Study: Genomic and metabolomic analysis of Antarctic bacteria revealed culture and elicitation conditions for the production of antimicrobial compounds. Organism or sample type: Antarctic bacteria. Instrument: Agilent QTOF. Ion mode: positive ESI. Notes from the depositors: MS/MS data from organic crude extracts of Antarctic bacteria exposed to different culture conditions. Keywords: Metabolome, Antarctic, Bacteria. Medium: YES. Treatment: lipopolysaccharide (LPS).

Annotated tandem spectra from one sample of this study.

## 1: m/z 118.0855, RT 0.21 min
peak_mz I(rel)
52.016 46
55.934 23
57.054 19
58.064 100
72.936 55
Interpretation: Composition C5H12NO2+; not identified further. Estimated probability 0.94.
Assigned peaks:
58.064 = C3H8N+ (loss of C2H4O2)
52.016 = C3H2N+ (loss of C2H10O2)

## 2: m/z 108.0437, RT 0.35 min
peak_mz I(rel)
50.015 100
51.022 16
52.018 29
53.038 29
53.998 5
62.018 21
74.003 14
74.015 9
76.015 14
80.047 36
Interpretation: C6H6NO+; most likely C6H5NO as [M+H]+. No structure assigned. Estimated probability 0.96.
Assigned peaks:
53.998 = C2NO+ (loss of C4H6)
53.038 = C4H5+ (loss of C2HNO)
51.022 = C4H3+ (loss of C2H3NO)
Structure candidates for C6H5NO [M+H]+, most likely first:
Pyridine-3-carbaldehyde, O=Cc1cccnc1, p=0.19
Nitrosobenzene, O=Nc1ccccc1, p=0.06
other, p=0.75

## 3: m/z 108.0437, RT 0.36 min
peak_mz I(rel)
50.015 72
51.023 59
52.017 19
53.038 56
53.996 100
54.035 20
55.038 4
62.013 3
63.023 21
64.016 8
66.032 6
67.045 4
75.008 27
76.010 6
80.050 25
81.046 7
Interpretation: Composition C6H6NO+; not identified further. Estimated probability 0.94.
Assigned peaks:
80.050 = C5H6N+ (loss of CO)
66.032 = C4H4N+ (loss of C2H2O)
63.023 = C5H3+ (loss of CH3NO)
54.035 = C3H4N+ (loss of C3H2O)
53.996 = C2NO+ (loss of C4H6)
53.038 = C4H5+ (loss of C2HNO)
51.023 = C4H3+ (loss of C2H3NO)

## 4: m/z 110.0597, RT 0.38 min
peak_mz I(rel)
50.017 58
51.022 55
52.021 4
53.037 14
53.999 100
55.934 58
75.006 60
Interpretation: C6H8NO+; most likely C6H7NO as [M+H]+. No structure assigned. Estimated probability 0.95.
Assigned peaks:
53.999 = C2NO+ (loss of C4H8)
53.037 = C4H5+ (loss of C2H3NO)
51.022 = C4H3+ (loss of C2H5NO)

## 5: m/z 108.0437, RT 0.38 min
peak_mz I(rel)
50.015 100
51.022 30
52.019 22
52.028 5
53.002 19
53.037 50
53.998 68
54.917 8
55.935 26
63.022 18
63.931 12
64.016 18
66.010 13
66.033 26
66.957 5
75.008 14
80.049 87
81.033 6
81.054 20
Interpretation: Composition C6H6NO+; not identified further. Estimated probability 0.94.
Assigned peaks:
81.033 = C5H5O+ (loss of HCN)
80.049 = C5H6N+ (loss of CO)
66.033 = C4H4N+ (loss of C2H2O)
63.022 = C5H3+ (loss of CH3NO)
53.998 = C2NO+ (loss of C4H6)
53.037 = C4H5+ (loss of C2HNO)
53.002 = C3HO+ (loss of C3H5N)
51.022 = C4H3+ (loss of C2H3NO)
